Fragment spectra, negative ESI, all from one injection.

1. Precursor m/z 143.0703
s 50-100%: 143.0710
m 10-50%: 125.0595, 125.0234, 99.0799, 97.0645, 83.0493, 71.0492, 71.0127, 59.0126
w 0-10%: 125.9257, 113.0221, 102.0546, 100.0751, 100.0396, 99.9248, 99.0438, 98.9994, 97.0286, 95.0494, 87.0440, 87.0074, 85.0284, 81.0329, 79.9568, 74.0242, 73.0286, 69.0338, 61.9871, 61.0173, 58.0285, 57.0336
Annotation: The ion is C7H11O3-. Estimated probability 1.00.
Peak assignments: 57.0336 C3H5O- loss of C4H6O2; 59.0126 C2H3O2- loss of C5H8O; 69.0338 C4H5O- loss of C3H6O2; 71.0127 C3H3O2- loss of C4H8O; 71.0492 C4H7O- loss of C3H4O2; 73.0286 C3H5O2- loss of C4H6O; 81.0329 C5H5O- loss of C2H6O2; 83.0493 C5H7O- loss of C2H4O2; 85.0284 C4H5O2- loss of C3H6O; 87.0074 C3H3O3- loss of C4H8; 87.0440 C4H7O2- loss of C3H4O; 95.0494 C6H7O- loss of CH4O2; 97.0286 C5H5O2- loss of C2H6O; 97.0645 C6H9O- loss of CH2O2; 99.0438 C5H7O2- loss of C2H4O; 99.0799 C6H11O- loss of CO2; 113.0221 C5H5O3- loss of C2H6; 125.0595 C7H9O2- loss of H2O; 143.0710 C7H11O3- (precursor)

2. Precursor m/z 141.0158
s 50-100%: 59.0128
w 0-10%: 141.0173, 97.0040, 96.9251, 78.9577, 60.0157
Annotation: The ion is best explained as C4H4F3O2-.
Peak assignments: 59.0128 C2H3O2- loss of C2HF3

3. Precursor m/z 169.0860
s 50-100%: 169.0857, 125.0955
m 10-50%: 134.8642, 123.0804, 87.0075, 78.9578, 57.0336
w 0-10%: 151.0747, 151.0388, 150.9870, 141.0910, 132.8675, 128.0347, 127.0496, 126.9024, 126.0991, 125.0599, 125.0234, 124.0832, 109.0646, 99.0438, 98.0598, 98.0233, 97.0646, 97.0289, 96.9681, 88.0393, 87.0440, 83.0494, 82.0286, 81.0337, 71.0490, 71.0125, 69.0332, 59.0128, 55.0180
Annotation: The ion is C9H13O3-. Estimated probability 1.00.
Peak assignments: 55.0180 C3H3O- loss of C6H10O2; 57.0336 C3H5O- loss of C6H8O2; 59.0128 C2H3O2- loss of C7H10O; 69.0332 C4H5O- loss of C5H8O2; 71.0490 C4H7O- loss of C5H6O2; 83.0494 C5H7O- loss of C4H6O2; 87.0075 C3H3O3- loss of C6H10; 87.0440 C4H7O2- loss of C5H6O; 97.0289 C5H5O2- loss of C4H8O; 97.0646 C6H9O- loss of C3H4O2; 99.0438 C5H7O2- loss of C4H6O; 123.0804 C8H11O- loss of CH2O2; 125.0599 C7H9O2- loss of C2H4O; 125.0955 C8H13O- loss of CO2; 151.0747 C9H11O2- loss of H2O; 169.0857 C9H13O3- (precursor)

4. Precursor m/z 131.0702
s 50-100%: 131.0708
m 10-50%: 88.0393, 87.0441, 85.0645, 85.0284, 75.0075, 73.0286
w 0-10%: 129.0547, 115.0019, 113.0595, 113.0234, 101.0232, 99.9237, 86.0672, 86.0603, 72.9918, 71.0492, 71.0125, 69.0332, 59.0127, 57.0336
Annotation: The ion is C6H11O3-. Estimated probability 1.00.
Peak assignments: 57.0336 C3H5O- loss of C3H6O2; 59.0127 C2H3O2- loss of C4H8O; 69.0332 C4H5O- loss of C2H6O2; 71.0125 C3H3O2- loss of C3H8O; 71.0492 C4H7O- loss of C2H4O2; 72.9918 C2HO3- loss of C4H10; 73.0286 C3H5O2- loss of C3H6O; 75.0075 C2H3O3- loss of C4H8; 85.0284 C4H5O2- loss of C2H6O; 85.0645 C5H9O- loss of CH2O2; 87.0441 C4H7O2- loss of C2H4O; 101.0232 C4H5O3- loss of C2H6; 113.0595 C6H9O2- loss of H2O; 131.0708 C6H11O3- (precursor)

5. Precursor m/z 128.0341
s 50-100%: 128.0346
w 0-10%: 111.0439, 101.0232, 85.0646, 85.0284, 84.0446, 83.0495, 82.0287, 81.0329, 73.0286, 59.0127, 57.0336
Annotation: The ion is C5H6NO3-. Estimated probability 1.00.
Peak assignments: 57.0336 C3H5O- loss of C2HNO2; 59.0127 C2H3O2- loss of C3H3NO; 73.0286 C3H5O2- loss of C2HNO; 82.0287 C4H4NO- loss of CH2O2; 84.0446 C4H6NO- loss of CO2; 85.0284 C4H5O2- loss of HNCO; 101.0232 C4H5O3- loss of HCN; 128.0346 C5H6NO3- (precursor)

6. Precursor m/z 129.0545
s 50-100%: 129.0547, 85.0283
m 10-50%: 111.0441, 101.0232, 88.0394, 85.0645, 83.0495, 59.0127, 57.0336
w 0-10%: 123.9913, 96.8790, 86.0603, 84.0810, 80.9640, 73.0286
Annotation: The ion is C6H9O3-. Estimated probability 0.91.
Peak assignments: 57.0336 C3H5O- loss of C3H4O2; 59.0127 C2H3O2- loss of C4H6O; 73.0286 C3H5O2- loss of C3H4O; 83.0495 C5H7O- loss of CH2O2; 85.0283 C4H5O2- loss of C2H4O; 85.0645 C5H9O- loss of CO2; 101.0232 C4H5O3- loss of C2H4; 111.0441 C6H7O2- loss of H2O; 129.0547 C6H9O3- (precursor)

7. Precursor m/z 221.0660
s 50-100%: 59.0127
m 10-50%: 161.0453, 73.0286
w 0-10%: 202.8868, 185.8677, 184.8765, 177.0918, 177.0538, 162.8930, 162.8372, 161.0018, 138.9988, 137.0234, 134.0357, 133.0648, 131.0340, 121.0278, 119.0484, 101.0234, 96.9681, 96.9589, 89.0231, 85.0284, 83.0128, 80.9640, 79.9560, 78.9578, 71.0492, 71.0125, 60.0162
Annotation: The ion is C8H13O7-. Estimated probability 0.99.
Peak assignments: 59.0127 C2H3O2- loss of C6H10O5; 73.0286 C3H5O2- loss of C5H8O5; 101.0234 C4H5O3- loss of C4H8O4

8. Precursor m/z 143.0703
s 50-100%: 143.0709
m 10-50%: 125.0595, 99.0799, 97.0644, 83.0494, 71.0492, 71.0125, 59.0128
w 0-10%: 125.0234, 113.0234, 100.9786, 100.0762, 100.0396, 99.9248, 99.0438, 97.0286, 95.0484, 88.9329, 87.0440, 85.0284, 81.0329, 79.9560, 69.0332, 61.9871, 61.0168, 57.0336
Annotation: The ion is C7H11O3-. Estimated probability 1.00.
Peak assignments: 57.0336 C3H5O- loss of C4H6O2; 59.0128 C2H3O2- loss of C5H8O; 69.0332 C4H5O- loss of C3H6O2; 71.0125 C3H3O2- loss of C4H8O; 71.0492 C4H7O- loss of C3H4O2; 81.0329 C5H5O- loss of C2H6O2; 83.0494 C5H7O- loss of C2H4O2; 85.0284 C4H5O2- loss of C3H6O; 87.0440 C4H7O2- loss of C3H4O; 95.0484 C6H7O- loss of CH4O2; 97.0286 C5H5O2- loss of C2H6O; 97.0644 C6H9O- loss of CH2O2; 99.0438 C5H7O2- loss of C2H4O; 99.0799 C6H11O- loss of CO2; 113.0234 C5H5O3- loss of C2H6; 125.0595 C7H9O2- loss of H2O; 143.0709 C7H11O3- (precursor)

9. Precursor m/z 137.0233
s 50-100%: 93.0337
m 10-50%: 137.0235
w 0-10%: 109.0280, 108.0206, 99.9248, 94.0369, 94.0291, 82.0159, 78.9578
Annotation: Likely formula C7H6O3 ([M-H]-, ion C7H5O3-). Estimated probability 0.99.
Structure candidates for C7H6O3 [M-H]-, most likely first: Salicylic acid, O=C(O)c1ccccc1O (0.31); 3-hydroxybenzoic acid, O=C(O)c1cccc(O)c1 (0.11); 4-Hydroxybenzoic acid, O=C(O)c1ccc(O)cc1 (0.10); not listed (0.48)
Peak assignments: 93.0337 C6H5O- loss of CO2; 137.0235 C7H5O3- (precursor)

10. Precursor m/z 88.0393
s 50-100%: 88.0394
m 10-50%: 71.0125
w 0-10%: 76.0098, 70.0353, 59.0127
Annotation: Likely formula C3H7NO2 ([M-H]-, ion C3H6NO2-). Estimated probability 0.98.
Structure candidates for C3H7NO2 [M-H]-, most likely first: Alanine, CC(N)C(=O)O (0.16); beta-Alanine, NCCC(=O)O (0.13); not listed (0.71)
Peak assignments: 59.0127 C2H3O2- loss of CH3N; 71.0125 C3H3O2- loss of NH3; 88.0394 C3H6NO2- (precursor)

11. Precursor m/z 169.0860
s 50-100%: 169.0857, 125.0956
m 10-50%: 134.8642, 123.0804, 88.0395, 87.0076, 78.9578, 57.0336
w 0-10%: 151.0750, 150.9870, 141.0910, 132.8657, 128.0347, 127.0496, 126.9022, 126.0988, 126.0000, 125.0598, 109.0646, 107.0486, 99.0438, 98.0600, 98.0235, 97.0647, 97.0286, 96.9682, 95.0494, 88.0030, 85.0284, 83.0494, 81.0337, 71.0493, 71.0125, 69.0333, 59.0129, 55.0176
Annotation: The ion is C9H13O3-. Estimated probability 1.00.
Peak assignments: 55.0176 C3H3O- loss of C6H10O2; 57.0336 C3H5O- loss of C6H8O2; 59.0129 C2H3O2- loss of C7H10O; 69.0333 C4H5O- loss of C5H8O2; 71.0493 C4H7O- loss of C5H6O2; 83.0494 C5H7O- loss of C4H6O2; 85.0284 C4H5O2- loss of C5H8O; 87.0076 C3H3O3- loss of C6H10; 97.0647 C6H9O- loss of C3H4O2; 99.0438 C5H7O2- loss of C4H6O; 123.0804 C8H11O- loss of CH2O2; 125.0598 C7H9O2- loss of C2H4O; 125.0956 C8H13O- loss of CO2; 151.0750 C9H11O2- loss of H2O; 169.0857 C9H13O3- (precursor)

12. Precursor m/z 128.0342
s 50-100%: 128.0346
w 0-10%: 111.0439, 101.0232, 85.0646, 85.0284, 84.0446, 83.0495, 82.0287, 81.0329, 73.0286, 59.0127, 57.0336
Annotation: The ion is C5H6NO3-. Estimated probability 1.00.
Peak assignments: 57.0336 C3H5O- loss of C2HNO2; 59.0127 C2H3O2- loss of C3H3NO; 73.0286 C3H5O2- loss of C2HNO; 82.0287 C4H4NO- loss of CH2O2; 84.0446 C4H6NO- loss of CO2; 85.0284 C4H5O2- loss of HNCO; 101.0232 C4H5O3- loss of HCN; 128.0346 C5H6NO3- (precursor)

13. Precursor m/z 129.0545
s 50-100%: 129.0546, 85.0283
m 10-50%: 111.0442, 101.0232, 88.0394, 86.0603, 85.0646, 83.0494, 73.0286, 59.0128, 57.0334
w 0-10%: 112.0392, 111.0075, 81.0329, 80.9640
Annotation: The ion is C6H9O3-. Estimated probability 1.00.
Peak assignments: 57.0334 C3H5O- loss of C3H4O2; 59.0128 C2H3O2- loss of C4H6O; 73.0286 C3H5O2- loss of C3H4O; 81.0329 C5H5O- loss of CH4O2; 83.0494 C5H7O- loss of CH2O2; 85.0283 C4H5O2- loss of C2H4O; 85.0646 C5H9O- loss of CO2; 101.0232 C4H5O3- loss of C2H4; 111.0442 C6H7O2- loss of H2O; 129.0546 C6H9O3- (precursor)

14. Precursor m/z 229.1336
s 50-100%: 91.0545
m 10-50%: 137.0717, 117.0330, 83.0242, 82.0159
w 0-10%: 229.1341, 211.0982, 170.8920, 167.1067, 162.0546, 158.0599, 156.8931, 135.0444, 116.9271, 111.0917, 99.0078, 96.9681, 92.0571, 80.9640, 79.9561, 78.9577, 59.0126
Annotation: Tentative composition C14H17N2O-. May be an in-source fragment. Estimated probability 0.87.
Peak assignments: 82.0159 C3H2N2O-•; 83.0242 C3H3N2O- loss of C11H14; 91.0545 C7H7- loss of C7H10N2O; 117.0330 C8H5O- loss of C6H12N2; 137.0717 C7H9N2O- loss of C7H8; 229.1341 C14H17N2O- (precursor)

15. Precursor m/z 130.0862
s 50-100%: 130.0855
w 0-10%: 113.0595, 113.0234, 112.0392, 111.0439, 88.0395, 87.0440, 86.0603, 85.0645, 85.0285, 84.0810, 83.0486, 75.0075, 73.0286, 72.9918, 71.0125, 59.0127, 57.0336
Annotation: The ion is C6H12NO2-. Estimated probability 1.00.
Peak assignments: 57.0336 C3H5O- loss of C3H7NO; 59.0127 C2H3O2- loss of C4H9N; 71.0125 C3H3O2- loss of C3H9N; 73.0286 C3H5O2- loss of C3H7N; 83.0486 C5H7O- loss of CH5NO; 84.0810 C5H10N- loss of CH2O2; 85.0285 C4H5O2- loss of C2H7N; 85.0645 C5H9O- loss of CH3NO; 86.0603 C4H8NO- loss of C2H4O; 87.0440 C4H7O2- loss of C2H5N; 88.0395 C3H6NO2- loss of C3H6; 113.0595 C6H9O2- loss of NH3; 130.0855 C6H12NO2- (precursor)

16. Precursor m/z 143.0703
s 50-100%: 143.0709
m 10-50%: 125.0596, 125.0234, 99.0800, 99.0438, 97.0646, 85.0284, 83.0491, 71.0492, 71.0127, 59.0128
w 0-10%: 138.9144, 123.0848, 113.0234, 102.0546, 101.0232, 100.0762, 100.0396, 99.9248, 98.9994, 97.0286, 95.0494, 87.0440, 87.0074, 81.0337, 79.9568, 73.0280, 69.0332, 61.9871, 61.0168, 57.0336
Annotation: The ion is C7H11O3-. Estimated probability 1.00.
Peak assignments: 57.0336 C3H5O- loss of C4H6O2; 59.0128 C2H3O2- loss of C5H8O; 69.0332 C4H5O- loss of C3H6O2; 71.0127 C3H3O2- loss of C4H8O; 71.0492 C4H7O- loss of C3H4O2; 73.0280 C3H5O2- loss of C4H6O; 81.0337 C5H5O- loss of C2H6O2; 83.0491 C5H7O- loss of C2H4O2; 85.0284 C4H5O2- loss of C3H6O; 87.0074 C3H3O3- loss of C4H8; 87.0440 C4H7O2- loss of C3H4O; 95.0494 C6H7O- loss of CH4O2; 97.0286 C5H5O2- loss of C2H6O; 97.0646 C6H9O- loss of CH2O2; 99.0438 C5H7O2- loss of C2H4O; 99.0800 C6H11O- loss of CO2; 101.0232 C4H5O3- loss of C3H6; 113.0234 C5H5O3- loss of C2H6; 125.0596 C7H9O2- loss of H2O; 143.0709 C7H11O3- (precursor)

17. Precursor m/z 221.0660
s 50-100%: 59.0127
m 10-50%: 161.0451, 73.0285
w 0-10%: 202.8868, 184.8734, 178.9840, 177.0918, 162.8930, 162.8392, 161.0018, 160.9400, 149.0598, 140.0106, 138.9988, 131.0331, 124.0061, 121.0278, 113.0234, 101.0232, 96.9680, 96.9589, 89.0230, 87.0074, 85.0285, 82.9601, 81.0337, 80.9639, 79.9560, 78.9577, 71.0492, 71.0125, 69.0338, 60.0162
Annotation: The ion is C8H13O7-. Estimated probability 0.99.
Peak assignments: 59.0127 C2H3O2- loss of C6H10O5; 73.0285 C3H5O2- loss of C5H8O5; 101.0232 C4H5O3- loss of C4H8O4

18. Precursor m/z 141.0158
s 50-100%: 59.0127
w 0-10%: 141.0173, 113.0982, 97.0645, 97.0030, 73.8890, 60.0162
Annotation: Level 4: C4H4F3O2-.
Peak assignments: 59.0127 C2H3O2- loss of C2HF3

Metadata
Organism listed for the study: Rattus norvegicus
Mass spectrometer: Thermo Q Exactive HF-X Orbitrap
Sample metadata: method: negative ion mode, reversed phase HSS T3; chromatography: Reversed phase; ACQUITY UPLC HSS T3 (100 x 2.1mm,1.8um); material: Rat H9C2 cell line
Study: The metabolic effects of succinylation and desuccinylation of HADHB at lysine 292
Accession: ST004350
